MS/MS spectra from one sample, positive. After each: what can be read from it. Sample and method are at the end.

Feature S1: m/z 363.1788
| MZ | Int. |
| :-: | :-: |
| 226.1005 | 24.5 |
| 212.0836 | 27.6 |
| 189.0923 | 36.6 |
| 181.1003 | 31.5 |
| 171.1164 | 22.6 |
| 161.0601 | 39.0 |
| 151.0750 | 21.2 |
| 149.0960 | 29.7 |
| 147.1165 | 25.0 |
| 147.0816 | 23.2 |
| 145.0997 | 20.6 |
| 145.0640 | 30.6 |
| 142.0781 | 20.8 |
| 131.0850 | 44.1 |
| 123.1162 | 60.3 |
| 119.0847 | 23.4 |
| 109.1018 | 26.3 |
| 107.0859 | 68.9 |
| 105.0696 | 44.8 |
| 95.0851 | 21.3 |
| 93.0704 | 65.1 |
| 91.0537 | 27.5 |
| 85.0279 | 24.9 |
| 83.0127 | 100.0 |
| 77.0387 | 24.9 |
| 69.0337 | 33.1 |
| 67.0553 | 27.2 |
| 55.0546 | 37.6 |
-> Likely formula C20H26O6 ([M+H]+, ion C20H27O6+). (p = 1.00). It comes off at 7.4 min.
Annotated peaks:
- 55.0546: C4H7+
- 69.0337: C4H5O+
- 77.0387: C6H5+
- 83.0127: C4H3O2+
- 85.0279: C4H5O2+
- 91.0537: C7H7+
- 93.0704: C7H9+
- 95.0851: C7H11+
- 105.0696: C8H9+
- 107.0859: C8H11+
- 109.1018: C8H13+
- 119.0847: C9H11+
- 123.1162: C9H15+
- 131.0850: C10H11+
- 142.0781: C11H10+•
- 145.0640: C10H9O+
- 147.1165: C11H15+
- 149.0960: C10H13O+
- 151.0750: C9H11O2+
- 161.0601: C10H9O2+
- 171.1164: C13H15+ (loss of C7H12O6)
- 212.0836: C14H12O2+•
Possible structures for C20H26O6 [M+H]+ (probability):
- Enmein, C=C1C(=O)C23CC1CCC2C12COC(O)C1C(C)(C)C(O)CC2OC3=O 12%
- something else 88%

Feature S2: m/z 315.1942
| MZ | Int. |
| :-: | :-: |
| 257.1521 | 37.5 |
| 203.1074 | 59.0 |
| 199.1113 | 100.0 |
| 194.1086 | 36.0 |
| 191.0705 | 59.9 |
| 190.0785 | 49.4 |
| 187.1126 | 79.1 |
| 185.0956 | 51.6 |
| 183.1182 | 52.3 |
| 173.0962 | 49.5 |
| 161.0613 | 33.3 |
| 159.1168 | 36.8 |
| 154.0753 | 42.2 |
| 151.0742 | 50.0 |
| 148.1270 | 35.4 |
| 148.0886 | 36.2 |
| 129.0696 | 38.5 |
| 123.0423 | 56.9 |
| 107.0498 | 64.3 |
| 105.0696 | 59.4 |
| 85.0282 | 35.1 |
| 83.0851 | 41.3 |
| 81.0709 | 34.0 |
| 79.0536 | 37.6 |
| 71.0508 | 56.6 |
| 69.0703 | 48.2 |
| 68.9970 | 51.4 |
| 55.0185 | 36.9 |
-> Composition C20H27O3+; not identified further. (p = 0.99). It comes off at 7.4 min.
Annotated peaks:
- 55.0185: C3H3O+
- 68.9970: C3HO2+
- 69.0703: C5H9+
- 79.0536: C6H7+
- 81.0709: C6H9+
- 83.0851: C6H11+
- 85.0282: C4H5O2+
- 105.0696: C8H9+
- 107.0498: C7H7O+
- 129.0696: C10H9+ (loss of C10H18O3)
- 148.0886: C10H12O+•
- 159.1168: C12H15+ (loss of C8H12O3)
- 173.0962: C12H13O+ (loss of C8H14O2)
- 185.0956: C13H13O+ (loss of C7H14O2)
- 187.1126: C13H15O+ (loss of C7H12O2)
- 191.0705: C11H11O3+ (loss of C9H16)
- 194.1086: C15H14+•
- 199.1113: C14H15O+ (loss of C6H12O2)
- 203.1074: C13H15O2+ (loss of C7H12O)

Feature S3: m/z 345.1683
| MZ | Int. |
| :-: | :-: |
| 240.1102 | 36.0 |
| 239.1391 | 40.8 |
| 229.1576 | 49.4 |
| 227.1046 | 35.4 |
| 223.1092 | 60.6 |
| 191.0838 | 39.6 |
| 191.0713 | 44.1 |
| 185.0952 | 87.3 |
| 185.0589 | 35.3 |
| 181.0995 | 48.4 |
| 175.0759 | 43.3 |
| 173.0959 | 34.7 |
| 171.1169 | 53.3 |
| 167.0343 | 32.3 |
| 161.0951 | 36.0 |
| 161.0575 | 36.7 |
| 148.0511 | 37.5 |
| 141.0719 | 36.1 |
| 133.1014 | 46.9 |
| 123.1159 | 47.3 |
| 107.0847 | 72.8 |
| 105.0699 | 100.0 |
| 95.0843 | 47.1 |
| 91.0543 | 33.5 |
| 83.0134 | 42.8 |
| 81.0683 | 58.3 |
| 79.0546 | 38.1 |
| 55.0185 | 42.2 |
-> Composition C20H25O5+; not identified further. (p = 1.00). It comes off at 7.4 min.
Annotated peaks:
- 55.0185: C3H3O+
- 79.0546: C6H7+
- 83.0134: C4H3O2+
- 91.0543: C7H7+
- 105.0699: C8H9+
- 107.0847: C8H11+
- 123.1159: C9H15+
- 133.1014: C10H13+
- 148.0511: C9H8O2+•
- 167.0343: C8H7O4+ (loss of C12H18O)
- 171.1169: C13H15+ (loss of C7H10O5)
- 173.0959: C12H13O+ (loss of C8H12O4)
- 175.0759: C11H11O2+ (loss of C9H14O3)
- 185.0589: C12H9O2+ (loss of C8H16O3)
- 185.0952: C13H13O+ (loss of C7H12O4)
- 191.0713: C11H11O3+ (loss of C9H14O2)

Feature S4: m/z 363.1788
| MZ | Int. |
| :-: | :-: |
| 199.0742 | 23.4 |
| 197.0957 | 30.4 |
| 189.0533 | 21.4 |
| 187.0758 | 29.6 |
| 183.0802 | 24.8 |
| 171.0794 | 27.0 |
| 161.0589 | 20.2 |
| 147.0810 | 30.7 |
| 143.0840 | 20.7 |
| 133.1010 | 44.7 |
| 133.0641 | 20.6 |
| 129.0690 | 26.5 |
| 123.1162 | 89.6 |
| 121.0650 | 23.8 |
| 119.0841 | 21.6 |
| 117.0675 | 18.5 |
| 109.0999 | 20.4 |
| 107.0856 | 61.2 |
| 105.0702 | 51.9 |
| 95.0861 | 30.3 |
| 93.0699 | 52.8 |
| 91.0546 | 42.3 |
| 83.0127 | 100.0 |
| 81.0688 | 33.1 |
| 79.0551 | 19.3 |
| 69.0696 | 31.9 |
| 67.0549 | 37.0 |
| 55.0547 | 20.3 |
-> Likely formula C20H26O6 ([M+H]+, ion C20H27O6+). (p = 0.93). It comes off at 7.4 min.
Annotated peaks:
- 55.0547: C4H7+
- 67.0549: C5H7+
- 69.0696: C5H9+
- 79.0551: C6H7+
- 83.0127: C4H3O2+
- 91.0546: C7H7+
- 93.0699: C7H9+
- 95.0861: C7H11+
- 105.0702: C8H9+
- 107.0856: C8H11+
- 121.0650: C8H9O+
- 123.1162: C9H15+
- 129.0690: C10H9+
- 133.0641: C9H9O+
- 133.1010: C10H13+
- 147.0810: C10H11O+
- 161.0589: C10H9O2+
- 183.0802: C13H11O+ (loss of C7H16O5)
- 187.0758: C12H11O2+ (loss of C8H16O4)
- 197.0957: C14H13O+ (loss of C6H14O5)

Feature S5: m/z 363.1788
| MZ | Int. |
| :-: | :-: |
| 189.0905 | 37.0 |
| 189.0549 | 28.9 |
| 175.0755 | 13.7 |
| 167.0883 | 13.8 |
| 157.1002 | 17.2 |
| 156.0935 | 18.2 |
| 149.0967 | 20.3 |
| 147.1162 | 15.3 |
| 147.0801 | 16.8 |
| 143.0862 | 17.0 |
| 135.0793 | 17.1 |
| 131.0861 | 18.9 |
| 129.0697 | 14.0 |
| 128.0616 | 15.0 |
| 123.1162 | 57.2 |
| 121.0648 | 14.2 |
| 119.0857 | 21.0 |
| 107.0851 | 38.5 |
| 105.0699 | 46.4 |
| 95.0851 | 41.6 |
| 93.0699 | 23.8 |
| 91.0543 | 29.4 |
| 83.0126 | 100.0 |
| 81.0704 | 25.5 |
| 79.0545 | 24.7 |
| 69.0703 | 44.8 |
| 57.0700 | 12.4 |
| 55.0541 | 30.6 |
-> Likely formula C20H26O6 ([M+H]+, ion C20H27O6+). (p = 0.94). It comes off at 7.4 min.
Annotated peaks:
- 55.0541: C4H7+
- 57.0700: C4H9+
- 69.0703: C5H9+
- 79.0545: C6H7+
- 81.0704: C6H9+
- 83.0126: C4H3O2+
- 91.0543: C7H7+
- 93.0699: C7H9+
- 95.0851: C7H11+
- 105.0699: C8H9+
- 107.0851: C8H11+
- 119.0857: C9H11+
- 121.0648: C8H9O+
- 123.1162: C9H15+
- 128.0616: C10H8+•
- 129.0697: C10H9+
- 131.0861: C10H11+
- 143.0862: C11H11+
- 147.0801: C10H11O+
- 147.1162: C11H15+
- 149.0967: C10H13O+
- 156.0935: C12H12+•
- 175.0755: C11H11O2+ (loss of C9H16O4)
- 189.0549: C11H9O3+ (loss of C9H18O3)
- 189.0905: C12H13O2+ (loss of C8H14O4)

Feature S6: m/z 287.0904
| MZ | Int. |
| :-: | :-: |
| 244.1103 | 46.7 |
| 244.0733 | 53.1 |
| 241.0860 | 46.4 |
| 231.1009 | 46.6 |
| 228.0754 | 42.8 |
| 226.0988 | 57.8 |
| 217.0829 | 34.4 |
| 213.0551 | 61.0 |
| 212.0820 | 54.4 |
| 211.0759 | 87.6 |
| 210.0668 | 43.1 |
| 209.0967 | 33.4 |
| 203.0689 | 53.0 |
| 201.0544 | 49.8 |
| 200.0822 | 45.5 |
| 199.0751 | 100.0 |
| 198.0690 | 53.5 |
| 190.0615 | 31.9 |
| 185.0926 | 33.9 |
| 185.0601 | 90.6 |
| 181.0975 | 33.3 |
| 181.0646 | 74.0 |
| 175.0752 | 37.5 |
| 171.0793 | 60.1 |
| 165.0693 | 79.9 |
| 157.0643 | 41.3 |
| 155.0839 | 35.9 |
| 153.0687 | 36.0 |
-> Likely formula C16H14O5 ([M+H]+, ion C16H15O5+). (p = 0.83). It comes off at 7.4 min.
Annotated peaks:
- 157.0643: C11H9O+ (loss of C5H6O4)
- 165.0693: C13H9+ (loss of C3H6O5)
- 175.0752: C11H11O2+ (loss of C5H4O3)
- 181.0646: C13H9O+ (loss of C3H6O4)
- 185.0601: C12H9O2+ (loss of C4H6O3)
- 199.0751: C13H11O2+ (loss of C3H4O3)
- 201.0544: C12H9O3+ (loss of C4H6O2)
- 209.0967: C15H13O+ (loss of CH2O4)
- 210.0668: C14H10O2+•
- 211.0759: C14H11O2+ (loss of C2H4O3)
- 213.0551: C13H9O3+ (loss of C3H6O2)
- 226.0988: C15H14O2+•
- 231.1009: C14H15O3+ (loss of C2O2)
- 241.0860: C15H13O3+ (loss of CH2O2)
- 244.0733: C14H12O4+•

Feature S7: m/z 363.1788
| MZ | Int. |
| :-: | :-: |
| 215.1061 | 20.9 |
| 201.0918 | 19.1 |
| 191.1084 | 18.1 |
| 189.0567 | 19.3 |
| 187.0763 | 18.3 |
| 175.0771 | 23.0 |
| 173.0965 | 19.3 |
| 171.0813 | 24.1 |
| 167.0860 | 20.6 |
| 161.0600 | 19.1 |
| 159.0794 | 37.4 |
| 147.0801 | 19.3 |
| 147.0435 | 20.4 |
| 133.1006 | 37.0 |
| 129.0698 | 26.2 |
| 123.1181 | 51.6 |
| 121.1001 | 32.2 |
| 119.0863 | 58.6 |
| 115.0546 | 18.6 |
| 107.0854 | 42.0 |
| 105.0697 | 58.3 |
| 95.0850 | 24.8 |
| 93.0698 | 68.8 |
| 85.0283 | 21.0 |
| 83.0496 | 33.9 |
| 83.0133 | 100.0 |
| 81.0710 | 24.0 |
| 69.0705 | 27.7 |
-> Likely formula C20H26O6 ([M+H]+, ion C20H27O6+). (p = 0.92). It comes off at 7.4 min.
Annotated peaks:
- 69.0705: C5H9+
- 83.0133: C4H3O2+
- 83.0496: C5H7O+
- 85.0283: C4H5O2+
- 93.0698: C7H9+
- 95.0850: C7H11+
- 105.0697: C8H9+
- 107.0854: C8H11+
- 115.0546: C9H7+
- 119.0863: C9H11+
- 129.0698: C10H9+
- 133.1006: C10H13+
- 147.0435: C9H7O2+
- 147.0801: C10H11O+
- 161.0600: C10H9O2+
- 167.0860: C13H11+ (loss of C7H16O6)
- 171.0813: C12H11O+ (loss of C8H16O5)
- 173.0965: C12H13O+ (loss of C8H14O5)
- 187.0763: C12H11O2+ (loss of C8H16O4)
- 201.0918: C13H13O2+ (loss of C7H14O4)
- 215.1061: C14H15O2+ (loss of C6H12O4)

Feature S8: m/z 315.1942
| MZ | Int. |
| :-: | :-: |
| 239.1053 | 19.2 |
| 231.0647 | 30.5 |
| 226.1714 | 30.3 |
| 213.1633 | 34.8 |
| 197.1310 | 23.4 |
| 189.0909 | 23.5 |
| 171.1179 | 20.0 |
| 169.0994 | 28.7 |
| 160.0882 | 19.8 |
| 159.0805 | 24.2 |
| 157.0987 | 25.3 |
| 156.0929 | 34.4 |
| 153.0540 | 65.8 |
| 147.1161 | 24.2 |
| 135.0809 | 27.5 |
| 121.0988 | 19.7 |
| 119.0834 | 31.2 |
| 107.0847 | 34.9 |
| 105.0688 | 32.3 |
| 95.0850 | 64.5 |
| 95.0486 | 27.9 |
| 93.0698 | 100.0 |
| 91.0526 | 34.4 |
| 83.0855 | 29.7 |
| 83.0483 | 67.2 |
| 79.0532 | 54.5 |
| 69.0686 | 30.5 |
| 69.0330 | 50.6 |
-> Composition C20H27O3+; not identified further. (p = 0.99). It comes off at 7.4 min.
Annotated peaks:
- 69.0330: C4H5O+
- 83.0483: C5H7O+
- 83.0855: C6H11+
- 93.0698: C7H9+
- 95.0486: C6H7O+
- 95.0850: C7H11+
- 107.0847: C8H11+
- 135.0809: C9H11O+ (loss of C11H16O2)
- 147.1161: C11H15+ (loss of C9H12O3)
- 153.0540: C8H9O3+ (loss of C12H18)
- 156.0929: C12H12+•
- 159.0805: C11H11O+ (loss of C9H16O2)
- 160.0882: C11H12O+•
- 171.1179: C13H15+ (loss of C7H12O3)
- 189.0909: C12H13O2+ (loss of C8H14O)
- 213.1633: C16H21+ (loss of C4H6O3)
- 226.1714: C17H22+•

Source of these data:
Source: Sandwithia guyanensis
Instrument: 6520 Quadrupole Time-of-Flight LC/MS
Study design: Untargeted LC-MS/MS profiling of a Sandwithia guyanensis bark extract and its chromatographic fractions. The runs are fractions of one extract, so no group comparison is designed.
Preparation in this study: Bark extract fractionated chromatographically; fractions analysed by LC-MS/MS in positive mode on an Agilent 6520 QTOF.
Sample metadata: fraction: F9; material: bark
Dataset: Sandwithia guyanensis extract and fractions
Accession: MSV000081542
